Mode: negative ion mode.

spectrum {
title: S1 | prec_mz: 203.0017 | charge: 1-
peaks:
123.0800|11, 123.0441|999 "C7H7O2- (loss of SO3)", 122.0347|32, 121.0695|43, 117.9284|43,
108.0213|22, 107.0494|198 "C7H7O- (loss of O4S)", 106.0429|22, 105.0266|11, 101.0615|11,
95.0500|11, 80.9633|32, 79.9563|122, 77.0370|22, 59.0085|11
}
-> Likely formula C7H8O5S ([M-H]-, ion C7H7O5S-). Class: Organic sulfuric acids and derivatives. Observed at 22 s.

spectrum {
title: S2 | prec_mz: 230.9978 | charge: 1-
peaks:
215.0708|29, 215.0276|59, 171.1310|29, 154.9420|59, 151.0748|387,
151.0385|999 "C8H7O3- (loss of SO3)", 149.0540|29, 143.0497|59, 136.0520|59, 136.0340|29,
136.0193|88, 135.0819|317, 135.0394|29, 122.0393|88, 122.0315|59,
115.0154|29, 106.0400|88, 93.0360|59, 92.0263|271, 91.0195|59,
79.9663|29, 79.9563|118
}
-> Likely formula C8H8O6S ([M-H]-, ion C8H7O6S-). Observed at 22 s.

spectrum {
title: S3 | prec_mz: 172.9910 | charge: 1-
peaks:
136.9369|30, 93.0347|999 "C6H5O- (loss of SO3)", 79.9563|95
}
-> Likely formula C6H6O4S ([M-H]-, ion C6H5O4S-). Observed at 23 s.
Chance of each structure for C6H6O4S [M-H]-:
  Phenylsulfate, O=S(=O)(O)Oc1ccccc1, p=0.16
  O-phenolsulfonic acid, O=S(=O)(O)c1ccccc1O, p=0.13
  Phenolsulfonic acid, O=S(=O)(O)c1ccc(O)cc1, p=0.04
  m-Phenolsulfonic acid, O=S(=O)(O)c1cccc(O)c1, p=0.04
  none of these, p=0.63

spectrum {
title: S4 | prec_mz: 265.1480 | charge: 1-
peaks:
265.1484|207 "C12H25O4S- (precursor)", 96.9595|999 "HO4S-", 79.9588|24
}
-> [M-H]- of C12H26O4S: Dodecyl sulfate, CCCCCCCCCCCCOS(=O)(=O)O, or an isomer much like it. Class: Organic sulfuric acids and derivatives. Observed at 24 s.
Chance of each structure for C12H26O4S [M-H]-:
  Dodecyl sulfate, CCCCCCCCCCCCOS(=O)(=O)O, p=0.91
  none of these, p=0.09

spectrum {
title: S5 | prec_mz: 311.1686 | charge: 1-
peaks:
311.1659|999 "C17H27O3S- (precursor)", 297.1496|19, 212.0544|5, 198.0383|7, 197.0252|10,
184.0207|22, 183.0119|174 "C8H7O3S-", 170.0061|7
}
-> Likely formula C17H28O3S ([M-H]-, ion C17H27O3S-). Class: Benzene and substituted derivatives. Observed at 26 s.
Chance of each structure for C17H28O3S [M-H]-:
  4-undecan-3-ylbenzenesulfonic acid, CCCCCCCCC(CC)c1ccc(S(=O)(=O)O)cc1, p=0.13
  4-undecan-6-ylbenzenesulfonic acid, CCCCCC(CCCCC)c1ccc(S(=O)(=O)O)cc1, p=0.11
  C11-LAS, CCCCCCC(CCCC)c1ccc(S(=O)(=O)O)cc1, p=0.07
  4-undecan-2-ylbenzenesulfonic acid, CCCCCCCCCC(C)c1ccc(S(=O)(=O)O)cc1, p=0.07
  none of these, p=0.62

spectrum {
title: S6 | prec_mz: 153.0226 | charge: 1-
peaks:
96.9595|999 "HO4S- (loss of C4H8)", 95.9549|35, 79.9600|322, 71.0496|18, 68.9943|35,
68.9908|18
}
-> Likely formula C4H10O4S ([M-H]-, ion C4H9O4S-). Class: Organic sulfuric acids and derivatives. Observed at 28 s.
Chance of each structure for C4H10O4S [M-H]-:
  Butyl hydrogen sulfate, CCCCOS(=O)(=O)O, p=0.36
  2-methylpropyl hydrogen sulfate, CC(C)COS(=O)(=O)O, p=0.05
  none of these, p=0.59

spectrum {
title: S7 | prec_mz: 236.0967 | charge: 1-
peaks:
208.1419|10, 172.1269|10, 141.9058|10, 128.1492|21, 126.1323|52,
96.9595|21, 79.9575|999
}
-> Likely formula C9H19NO4S ([M-H]-, ion C9H18NO4S-). Observed at 30 s.
Chance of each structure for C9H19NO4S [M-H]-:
  (dibutylamino)-oxomethanesulfonic acid, CCCCN(CCCC)C(=O)S(=O)(=O)O, p=0.11
  none of these, p=0.89

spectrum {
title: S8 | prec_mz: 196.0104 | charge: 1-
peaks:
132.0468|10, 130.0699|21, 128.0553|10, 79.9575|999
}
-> Likely formula C5H11NO3S2 ([M-H]-, ion C5H10NO3S2-). Observed at 30 s.
Chance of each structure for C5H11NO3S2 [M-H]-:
  CCN(CC)C(=S)S(=O)(=O)O (in silico), p=0.15
  none of these, p=0.85

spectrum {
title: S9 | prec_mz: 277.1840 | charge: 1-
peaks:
277.1841|763 "C14H29O3S- (precursor)", 259.1693|11, 233.1918|45, 233.1532|22, 233.1103|11,
219.1202|11, 219.1057|22, 219.0932|11, 211.2039|11, 205.1644|22,
197.0645|45, 179.0454|11, 162.0153|11, 156.9950|11, 124.9435|11,
123.9982|22, 121.0262|11, 120.0204|11, 119.9927|45, 96.9609|22,
93.0346|860 "C6H5O-", 82.9528|22, 81.9461|11, 80.9645|300 "HO3S-", 79.9575|999,
68.9920|11
}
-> Likely formula C14H30O3S ([M-H]-, ion C14H29O3S-). Observed at 32 s.
Chance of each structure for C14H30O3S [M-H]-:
  tetradecane-1-sulfonic acid, CCCCCCCCCCCCCCS(=O)(=O)O, p=0.26
  C14-sas (tentative), CCCCCCCC(CCCCCC)S(=O)(=O)O, p=0.04
  tetradecane-5-sulfonic acid, CCCCCCCCCC(CCCC)S(=O)(=O)O, p=0.03
  tetradecane-6-sulfonic acid, CCCCCCCCC(CCCCC)S(=O)(=O)O, p=0.03
  none of these, p=0.64

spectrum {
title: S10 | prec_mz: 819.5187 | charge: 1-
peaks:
819.5179|999 "C46H76O10P- (precursor)", 774.5413|33, 773.5287|382, 491.2749|6, 327.2317|51,
283.2365|12, 281.2488|97 "C18H33O2-", 152.9963|17 "C3H6O5P-"
}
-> PG 18:1_22:6, C46H77O10P, [M-H]-; phosphatidylglycerol (or its isomer BMP) by its class-specific fragments. Double-bond positions are not determined. Observed at 34 s.

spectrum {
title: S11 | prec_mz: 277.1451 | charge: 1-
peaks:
269.2462|79, 269.1401|19, 255.2397|66, 233.1922|37, 233.1515|28,
205.1667|96, 197.0628|19, 147.0094|74, 135.0395|28, 134.0405|294,
127.1127|222 "C8H15O-", 121.0294|244 "C7H5O2-", 120.0206|19, 119.0098|47, 118.9056|19,
112.9841|19, 107.0524|19, 93.0347|28, 83.0489|19, 80.9710|28,
79.9563|28, 77.0396|999 "C6H5-", 75.0241|28, 68.9944|19, 59.0150|207 "C2H3O2-",
41.0033|19
}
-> Likely formula C16H22O4 ([M-H]-, ion C16H21O4-). Class: Benzene and substituted derivatives. Observed at 34 s.
Chance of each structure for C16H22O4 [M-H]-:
  Octyl hydrogen phthalate, CCCCCCCCOC(=O)c1ccccc1C(=O)O, p=0.19
  MEHP, CCCCC(CC)COC(=O)c1ccccc1C(=O)O, p=0.09
  none of these, p=0.72

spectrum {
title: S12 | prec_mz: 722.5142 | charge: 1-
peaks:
722.5081|999 "C41H73NO7P- (precursor)", 720.2135|13, 717.5273|57, 716.5227|550, 714.5194|25,
714.4931|25, 648.4964|14, 436.2885|96, 418.2698|15, 304.2302|39 "C19H30NO2-",
303.2311|818 "C20H31O2-", 301.2085|13, 281.2511|85, 259.2398|13, 255.2306|61 "C16H31O2-",
253.2187|126 "C16H29O2-", 227.1995|13
}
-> Likely formula C41H74NO7P ([M-H]-, ion C41H73NO7P-). Class: Glycerophospholipids. Observed at 36 s.

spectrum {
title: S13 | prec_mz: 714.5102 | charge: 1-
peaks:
714.5081|999 "C39H73NO8P- (precursor)", 712.2750|9, 712.2488|9, 689.5020|17, 689.4577|7,
688.4840|169, 478.2934|50 "C23H45NO7P-", 460.2801|20, 452.2813|19, 450.2515|15,
282.2676|7, 282.2511|11, 281.2463|295 "C18H33O2-", 279.2328|105 "C18H31O2-", 255.2351|67,
254.2169|19, 253.2187|600 "C16H29O2-", 251.2014|38 "C16H27O2-", 227.1974|20, 196.0325|7,
140.0157|7
}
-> The ion is C39H73NO8P-. Class: Glycerophospholipids. Observed at 36 s.

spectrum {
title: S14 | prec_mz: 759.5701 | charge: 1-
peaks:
759.5695|43 "C41H80N2O8P- (precursor)", 737.5148|10, 736.5230|79, 700.4921|16, 699.5367|10,
688.5535|16, 688.5056|21, 687.5399|193 "C38H76N2O6P- (loss of C3H4O2)", 686.5161|72 "C38H73NO7P- (loss of C3H7NO)", 685.5261|999 "C38H74N2O6P- (loss of C3H6O2)",
673.4828|10, 672.4549|10, 662.5262|26, 662.5009|21, 662.4575|26,
660.5168|10, 660.4987|10, 659.5060|34, 327.2338|10, 303.2260|10,
281.2532|16, 168.0459|10, 61.9887|16
}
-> Likely formula C39H77N2O6P ([M+CH3COO]-, ion C41H80N2O8P-). Class: Sphingolipids. Observed at 39 s.

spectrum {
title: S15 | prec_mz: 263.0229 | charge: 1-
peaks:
202.9984|15, 183.0535|15, 165.0555|201 "C9H9O3- (loss of H2O4S)", 150.0332|999, 123.0471|15,
121.0292|327 "C7H5O2-", 110.9721|15, 96.9608|44 "HO4S-", 95.9534|15, 93.0291|15,
80.9632|15, 79.9599|78, 61.9875|59
}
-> The ion is C9H11O7S-. Observed at 45 s.

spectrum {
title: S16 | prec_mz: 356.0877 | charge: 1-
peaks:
339.0615|159 "C15H13F2N2O3S- (loss of NH3)", 338.0635|159, 310.3110|53, 298.9954|53, 292.1013|53,
292.0916|106, 290.0875|106, 284.2632|53, 274.0930|159, 264.0259|106,
263.0359|999 "C14H9F2OS- (loss of CH7N3O2)", 262.0250|936 "C12H6F2N3S- (loss of C3H10O3)", 261.0184|106 "C14H7F2OS- (loss of CH9N3O2)", 261.0048|106, 244.0877|53 "C13H11FN3O-",
198.0578|53, 197.0625|106, 197.0506|53 "C12H6FN2-", 196.0420|53, 195.0478|53,
195.0399|53, 179.0792|53, 168.0457|53, 158.0001|53 "C4HFN3O3-", 149.0435|53,
129.0541|53, 129.0461|53, 94.0375|159, 93.0318|283, 82.9565|53,
81.9638|53, 81.9524|159, 79.9562|212, 61.9886|300, 59.0182|53
}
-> Formula only (level 4): ion C15H16F2N3O3S-; adduct uncertain. Observed at 54 s.

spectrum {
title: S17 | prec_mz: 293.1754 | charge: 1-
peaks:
236.1043|371, 221.1531|999 "C14H21O2- (loss of C3H4O2)", 220.1450|519, 218.0962|21, 205.1223|33,
193.1277|10, 192.1136|95, 177.0899|50, 71.0164|28
}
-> The ion is C17H25O4-. Class: Prenol lipids. May be an in-source fragment. Observed at 59 s.

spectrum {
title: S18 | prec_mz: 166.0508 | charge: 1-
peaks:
166.0484|16, 138.0541|65, 136.0440|65, 135.0330|24, 122.0239|16,
121.0279|16, 120.0452|40, 108.0462|999 "C6H6NO- (loss of C2H2O2)", 108.0229|23, 107.0364|24,
106.0357|24, 106.0256|16, 94.0267|32, 93.0347|16, 92.0507|24,
92.0318|16, 80.9191|97, 79.9576|16, 79.0180|16, 65.0061|16,
61.9876|54, 45.9974|16, 45.9916|16, 45.0003|16
}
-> The ion is C8H8NO3-. Class: Pyridines and derivatives. Observed at 91 s.

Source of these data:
Organism: Homo sapiens
Acquired on: ABI Sciex 6600 TripleTOF
Sample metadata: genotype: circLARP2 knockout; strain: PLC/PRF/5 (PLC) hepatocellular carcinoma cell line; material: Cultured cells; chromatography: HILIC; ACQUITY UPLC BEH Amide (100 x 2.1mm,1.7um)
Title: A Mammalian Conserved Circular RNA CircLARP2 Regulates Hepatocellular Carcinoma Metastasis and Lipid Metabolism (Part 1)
